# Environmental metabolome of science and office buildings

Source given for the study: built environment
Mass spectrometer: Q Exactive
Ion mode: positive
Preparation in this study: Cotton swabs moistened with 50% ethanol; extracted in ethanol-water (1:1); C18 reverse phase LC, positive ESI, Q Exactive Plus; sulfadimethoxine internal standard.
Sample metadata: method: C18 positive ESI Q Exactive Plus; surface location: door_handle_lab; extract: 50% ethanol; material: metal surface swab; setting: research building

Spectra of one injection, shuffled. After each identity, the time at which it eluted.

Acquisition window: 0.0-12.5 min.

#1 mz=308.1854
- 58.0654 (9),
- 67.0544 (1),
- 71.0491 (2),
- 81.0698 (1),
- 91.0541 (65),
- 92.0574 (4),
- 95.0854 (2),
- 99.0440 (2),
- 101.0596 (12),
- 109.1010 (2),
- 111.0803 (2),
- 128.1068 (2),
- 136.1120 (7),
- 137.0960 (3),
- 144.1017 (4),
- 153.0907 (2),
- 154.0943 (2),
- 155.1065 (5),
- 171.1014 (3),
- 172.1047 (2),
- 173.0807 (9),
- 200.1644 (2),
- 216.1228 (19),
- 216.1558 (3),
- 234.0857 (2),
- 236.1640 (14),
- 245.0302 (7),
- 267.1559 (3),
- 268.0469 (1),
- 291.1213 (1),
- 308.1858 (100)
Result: Fragment formulas: 216.1228 C10H18NO4+, 91.0541 C7H7+. Composition C17H26NO4+; not identified further. Likely class: Benzene and substituted derivatives. (p = 0.99). Observed at 2.9 min.

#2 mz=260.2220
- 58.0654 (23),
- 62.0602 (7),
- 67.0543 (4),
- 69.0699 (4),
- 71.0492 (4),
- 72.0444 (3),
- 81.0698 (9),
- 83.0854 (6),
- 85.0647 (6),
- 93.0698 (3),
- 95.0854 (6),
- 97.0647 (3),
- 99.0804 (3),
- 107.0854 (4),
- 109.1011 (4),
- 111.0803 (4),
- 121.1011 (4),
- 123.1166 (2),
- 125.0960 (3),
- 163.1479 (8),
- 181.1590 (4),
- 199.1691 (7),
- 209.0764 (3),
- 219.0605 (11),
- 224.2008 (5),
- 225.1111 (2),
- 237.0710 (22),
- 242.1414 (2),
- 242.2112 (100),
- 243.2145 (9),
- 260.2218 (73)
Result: C14H30NO3+; most likely C14H29NO3 as [M+H]+. No structure assigned. (p = 0.79). Observed at 2.8 min.

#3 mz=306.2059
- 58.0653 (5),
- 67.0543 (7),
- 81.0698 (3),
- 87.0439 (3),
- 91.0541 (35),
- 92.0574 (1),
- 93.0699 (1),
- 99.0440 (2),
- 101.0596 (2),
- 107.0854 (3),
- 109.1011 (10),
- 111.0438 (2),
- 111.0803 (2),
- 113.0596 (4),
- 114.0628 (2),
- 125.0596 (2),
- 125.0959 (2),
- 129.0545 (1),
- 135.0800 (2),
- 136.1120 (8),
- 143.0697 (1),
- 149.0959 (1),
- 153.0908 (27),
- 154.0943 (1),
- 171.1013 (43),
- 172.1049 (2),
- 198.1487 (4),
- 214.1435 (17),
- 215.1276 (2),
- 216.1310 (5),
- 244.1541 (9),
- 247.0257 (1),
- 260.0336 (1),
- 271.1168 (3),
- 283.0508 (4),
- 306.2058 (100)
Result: Fragment formulas: 214.1435 C11H20NO3+, 171.1013 C9H15O3+, 153.0908 C9H13O2+, 91.0541 C7H7+. Composition C18H28NO3+; not identified further. Likely class: Benzene and substituted derivatives. (p = 0.99). Observed at 2.9 min.

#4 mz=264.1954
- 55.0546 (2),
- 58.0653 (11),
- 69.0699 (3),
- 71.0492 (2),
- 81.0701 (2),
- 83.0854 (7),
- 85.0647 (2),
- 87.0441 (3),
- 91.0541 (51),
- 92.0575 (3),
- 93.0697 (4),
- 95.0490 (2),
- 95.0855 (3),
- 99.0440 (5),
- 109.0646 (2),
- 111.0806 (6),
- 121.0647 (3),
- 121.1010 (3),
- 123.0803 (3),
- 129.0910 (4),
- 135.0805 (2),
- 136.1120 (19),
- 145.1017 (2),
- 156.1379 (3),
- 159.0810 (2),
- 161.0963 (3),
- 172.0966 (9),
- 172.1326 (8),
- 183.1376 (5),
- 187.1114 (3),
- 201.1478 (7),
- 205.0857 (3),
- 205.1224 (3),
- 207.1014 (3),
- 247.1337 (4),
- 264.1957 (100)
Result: Assigned ions: 136.1120 C9H14N+, 91.0541 C7H7+, 58.0653 C3H8N+. Composition C16H26NO2+; not identified further. (p = 0.99). Observed at 2.4 min.

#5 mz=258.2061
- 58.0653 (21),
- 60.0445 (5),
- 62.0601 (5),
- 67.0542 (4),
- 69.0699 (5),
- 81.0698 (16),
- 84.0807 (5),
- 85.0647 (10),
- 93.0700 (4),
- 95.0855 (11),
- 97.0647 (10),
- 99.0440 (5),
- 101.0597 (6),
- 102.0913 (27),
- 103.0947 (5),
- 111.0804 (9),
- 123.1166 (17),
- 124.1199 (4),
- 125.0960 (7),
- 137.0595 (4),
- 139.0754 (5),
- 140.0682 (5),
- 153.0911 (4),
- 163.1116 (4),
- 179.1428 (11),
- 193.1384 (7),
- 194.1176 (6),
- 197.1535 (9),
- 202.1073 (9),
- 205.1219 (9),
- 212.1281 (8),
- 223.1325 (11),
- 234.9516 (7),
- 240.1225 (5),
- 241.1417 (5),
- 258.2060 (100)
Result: Main product ions: 123.1166 C9H15+, 102.0913 C5H12NO+, 58.0653 C3H8N+. Composition C14H28NO3+; not identified further. (p = 0.92). Observed at 2.6 min.

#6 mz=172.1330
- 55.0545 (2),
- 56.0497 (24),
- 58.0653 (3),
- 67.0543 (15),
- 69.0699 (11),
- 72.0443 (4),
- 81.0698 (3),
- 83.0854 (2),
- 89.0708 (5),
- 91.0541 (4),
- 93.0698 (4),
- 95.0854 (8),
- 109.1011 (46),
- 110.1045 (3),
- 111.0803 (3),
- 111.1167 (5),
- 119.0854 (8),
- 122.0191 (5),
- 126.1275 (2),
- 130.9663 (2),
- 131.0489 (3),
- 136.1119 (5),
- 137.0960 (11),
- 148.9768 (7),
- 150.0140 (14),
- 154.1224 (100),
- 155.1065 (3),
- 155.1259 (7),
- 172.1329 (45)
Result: Fragments: 154.1224 C9H16NO+, 109.1011 C8H13+. Composition C9H18NO2+; not identified further. (p = 1.00). Observed at 2.8 min.

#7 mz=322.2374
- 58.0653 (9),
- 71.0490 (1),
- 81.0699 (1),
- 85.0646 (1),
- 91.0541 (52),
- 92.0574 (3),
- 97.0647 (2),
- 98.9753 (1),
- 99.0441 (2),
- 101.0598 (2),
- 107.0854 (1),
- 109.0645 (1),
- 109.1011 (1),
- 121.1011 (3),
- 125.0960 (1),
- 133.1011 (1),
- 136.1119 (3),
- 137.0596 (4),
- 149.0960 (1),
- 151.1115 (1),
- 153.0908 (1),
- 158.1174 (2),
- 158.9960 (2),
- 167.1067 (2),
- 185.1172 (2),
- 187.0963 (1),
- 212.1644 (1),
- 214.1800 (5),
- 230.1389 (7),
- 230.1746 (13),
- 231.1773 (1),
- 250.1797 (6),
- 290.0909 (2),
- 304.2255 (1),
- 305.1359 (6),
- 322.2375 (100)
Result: Main product ions: 250.1797 C15H24NO2+, 230.1746 C12H24NO3+, 91.0541 C7H7+, 58.0653 C3H8N+. Composition C19H32NO3+; not identified further. (p = 0.99). Observed at 3.1 min.

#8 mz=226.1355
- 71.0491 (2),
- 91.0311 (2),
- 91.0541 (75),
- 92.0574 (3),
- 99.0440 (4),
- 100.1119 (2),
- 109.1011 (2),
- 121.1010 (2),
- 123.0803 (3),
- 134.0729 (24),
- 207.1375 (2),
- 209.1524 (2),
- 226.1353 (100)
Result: Fragments: 134.0729 C6H13ClN+, 91.0541 C7H7+. Composition C13H21ClN+; not identified further. Likely class: Benzene and substituted derivatives. (p = 0.98). Observed at 2.9 min.
Ranked candidates: 0.18 C[N+](C)(CCCCCl)Cc1ccccc1 as [M]+ (in silico); 0.05 N-benzyl-4-chloro-N-ethylbutan-1-amine, CCN(CCCCCl)Cc1ccccc1 as [M+H]+; 0.77 not listed

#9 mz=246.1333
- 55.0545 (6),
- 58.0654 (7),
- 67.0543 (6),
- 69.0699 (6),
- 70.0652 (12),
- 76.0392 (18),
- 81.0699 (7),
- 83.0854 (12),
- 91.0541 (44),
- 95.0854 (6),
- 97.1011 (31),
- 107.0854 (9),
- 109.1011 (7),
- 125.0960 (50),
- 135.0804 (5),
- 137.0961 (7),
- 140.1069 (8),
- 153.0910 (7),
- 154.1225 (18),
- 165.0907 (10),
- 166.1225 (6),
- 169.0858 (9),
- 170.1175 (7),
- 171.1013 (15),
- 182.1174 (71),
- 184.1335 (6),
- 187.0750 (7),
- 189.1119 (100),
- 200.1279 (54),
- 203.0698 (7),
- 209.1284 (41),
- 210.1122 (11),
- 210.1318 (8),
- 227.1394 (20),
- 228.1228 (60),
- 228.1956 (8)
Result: Assigned ions: 228.1228 C11H18NO4+, 200.1279 C10H18NO3+, 189.1119 C9H17O4+, 182.1174 C10H16NO2+. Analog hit: Suberyl glycine | O=C(O)CCCCCCC(=O)NCC(=O)O | [M+H]+ | delta +14.0157 | +CH2. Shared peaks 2, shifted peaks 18. Formula C11H19NO5, [M+H]+. The link is tentative. Observed at 2.9 min.

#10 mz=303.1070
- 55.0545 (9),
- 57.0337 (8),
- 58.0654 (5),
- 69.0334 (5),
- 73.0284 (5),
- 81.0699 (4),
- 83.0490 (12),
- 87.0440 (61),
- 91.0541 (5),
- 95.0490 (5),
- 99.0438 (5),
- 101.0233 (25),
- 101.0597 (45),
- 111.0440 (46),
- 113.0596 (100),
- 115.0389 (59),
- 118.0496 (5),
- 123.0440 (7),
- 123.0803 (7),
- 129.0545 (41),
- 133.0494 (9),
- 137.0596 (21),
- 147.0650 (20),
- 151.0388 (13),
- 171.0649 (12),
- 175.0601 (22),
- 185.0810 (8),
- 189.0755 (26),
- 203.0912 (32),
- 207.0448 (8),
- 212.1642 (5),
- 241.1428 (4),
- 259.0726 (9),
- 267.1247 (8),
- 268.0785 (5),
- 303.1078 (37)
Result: Fragment formulas: 115.0389 C5H7O3+, 113.0596 C6H9O2+, 111.0440 C6H7O2+, 87.0440 C4H7O2+. Composition C13H19O8+; not identified further. (p = 0.97). Observed at 2.7 min.

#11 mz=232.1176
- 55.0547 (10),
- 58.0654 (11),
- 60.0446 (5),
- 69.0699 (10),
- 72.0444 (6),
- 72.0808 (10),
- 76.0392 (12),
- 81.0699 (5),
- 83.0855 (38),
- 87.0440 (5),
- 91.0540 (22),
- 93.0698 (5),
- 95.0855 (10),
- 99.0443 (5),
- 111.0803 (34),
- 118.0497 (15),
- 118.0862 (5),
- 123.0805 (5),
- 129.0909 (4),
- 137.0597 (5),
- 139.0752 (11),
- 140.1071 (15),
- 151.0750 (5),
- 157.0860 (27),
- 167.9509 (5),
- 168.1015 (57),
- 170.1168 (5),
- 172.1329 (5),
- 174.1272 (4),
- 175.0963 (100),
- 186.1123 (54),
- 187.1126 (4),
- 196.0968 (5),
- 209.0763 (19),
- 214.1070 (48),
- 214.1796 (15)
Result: Neutral losses: CH2O2 (formic acid (or H2O + CO)) to 186.1123. C10H17NO5, [M+H]+: Suberyl glycine or an isomer (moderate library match). O=C(O)CCCCCCC(=O)NCC(=O)O. Compound class: Organic acids and derivatives / Carboxylic acids and derivatives. Observed at 1.9 min.

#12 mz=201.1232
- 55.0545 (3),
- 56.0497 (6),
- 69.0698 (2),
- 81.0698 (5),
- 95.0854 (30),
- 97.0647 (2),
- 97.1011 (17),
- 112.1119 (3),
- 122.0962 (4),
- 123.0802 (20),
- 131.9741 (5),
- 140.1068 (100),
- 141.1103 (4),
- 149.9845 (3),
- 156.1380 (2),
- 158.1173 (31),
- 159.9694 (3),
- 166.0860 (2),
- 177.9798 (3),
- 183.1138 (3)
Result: Fragments: 158.1173 C8H16NO2+, 140.1068 C8H14NO+, 123.0802 C8H11O+, 97.1011 C7H13+, 95.0854 C7H11+, 56.0497 C3H6N+. Composition C9H17N2O3+; not identified further. (p = 1.00). Observed at 1.7 min.

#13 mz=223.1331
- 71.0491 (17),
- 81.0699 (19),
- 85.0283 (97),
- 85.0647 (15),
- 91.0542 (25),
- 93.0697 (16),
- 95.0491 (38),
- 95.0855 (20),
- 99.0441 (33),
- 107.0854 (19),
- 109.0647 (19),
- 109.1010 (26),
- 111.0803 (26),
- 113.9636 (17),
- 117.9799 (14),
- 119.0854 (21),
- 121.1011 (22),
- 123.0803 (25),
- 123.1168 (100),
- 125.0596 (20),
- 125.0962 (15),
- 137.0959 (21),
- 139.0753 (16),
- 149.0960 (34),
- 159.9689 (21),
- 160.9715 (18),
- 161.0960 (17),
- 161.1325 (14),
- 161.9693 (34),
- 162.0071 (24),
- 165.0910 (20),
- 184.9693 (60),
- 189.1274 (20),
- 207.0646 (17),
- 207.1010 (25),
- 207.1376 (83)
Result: Fragment formulas: 123.1168 C9H15+, 85.0283 C4H5O2+. Composition C13H19O3+; not identified further. (p = 0.99). Observed at 2.3 min.

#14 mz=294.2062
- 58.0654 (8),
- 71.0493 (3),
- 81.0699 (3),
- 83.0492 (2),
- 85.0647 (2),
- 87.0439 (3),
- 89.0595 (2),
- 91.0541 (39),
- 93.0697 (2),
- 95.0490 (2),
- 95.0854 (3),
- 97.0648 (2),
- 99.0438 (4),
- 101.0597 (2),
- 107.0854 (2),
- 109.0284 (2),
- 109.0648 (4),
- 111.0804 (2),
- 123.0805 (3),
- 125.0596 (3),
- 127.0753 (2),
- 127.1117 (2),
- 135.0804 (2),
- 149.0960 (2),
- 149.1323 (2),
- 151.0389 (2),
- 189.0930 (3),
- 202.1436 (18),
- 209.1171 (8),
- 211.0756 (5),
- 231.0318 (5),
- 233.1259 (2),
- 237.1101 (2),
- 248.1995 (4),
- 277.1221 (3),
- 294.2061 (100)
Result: Assigned ions: 202.1436 C10H20NO3+, 91.0541 C7H7+. Composition C17H28NO3+; not identified further. (p = 0.99). Observed at 2.7 min.

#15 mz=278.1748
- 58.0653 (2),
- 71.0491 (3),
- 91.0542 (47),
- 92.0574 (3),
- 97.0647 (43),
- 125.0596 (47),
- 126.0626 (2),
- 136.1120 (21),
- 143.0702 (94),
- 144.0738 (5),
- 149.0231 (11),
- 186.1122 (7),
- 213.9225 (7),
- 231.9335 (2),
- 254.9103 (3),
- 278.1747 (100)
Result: Main product ions: 149.0231 C8H5O3+, 143.0702 C7H11O3+, 136.1120 C9H14N+, 125.0596 C7H9O2+, 97.0647 C6H9O+, 91.0542 C7H7+. Composition C16H24NO3+; not identified further. Likely class: Benzene and substituted derivatives. (p = 0.99). Observed at 1.6 min.
Ranked candidates for C16H24NO3 [M]+: 0.14 C[N+](C)(CCCC(=O)CCC(=O)O)Cc1ccccc1 (in silico); 0.86 not listed

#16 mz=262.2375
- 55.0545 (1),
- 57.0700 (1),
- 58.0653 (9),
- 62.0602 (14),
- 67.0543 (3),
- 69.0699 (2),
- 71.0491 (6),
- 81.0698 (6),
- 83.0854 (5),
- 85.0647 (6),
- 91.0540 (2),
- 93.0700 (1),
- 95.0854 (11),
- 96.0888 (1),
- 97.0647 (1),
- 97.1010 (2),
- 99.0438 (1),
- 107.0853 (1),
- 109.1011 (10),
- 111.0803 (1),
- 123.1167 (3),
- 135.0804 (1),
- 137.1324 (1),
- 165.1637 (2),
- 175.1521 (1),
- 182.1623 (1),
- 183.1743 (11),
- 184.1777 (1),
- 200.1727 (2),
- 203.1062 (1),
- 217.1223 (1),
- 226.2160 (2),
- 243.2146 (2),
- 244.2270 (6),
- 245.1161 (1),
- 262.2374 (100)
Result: Fragments: 183.1743 C12H23O+, 95.0854 C7H11+, 62.0602 C2H8NO+. Ion formula probably C14H32NO3+. (p = 0.78). Observed at 3.1 min.

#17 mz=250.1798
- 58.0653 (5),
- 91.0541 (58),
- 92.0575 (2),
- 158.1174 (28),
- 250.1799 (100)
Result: C15H24NO2+; most likely C15H24NO2 as [M]+. No structure assigned. Likely class: Benzene and substituted derivatives. (p = 0.91). Observed at 1.9 min.
Ranked candidates for C15H24NO2 [M]+: 0.23 C[N+](C)(CCCCCC(=O)O)Cc1ccccc1 (in silico); 0.77 not listed
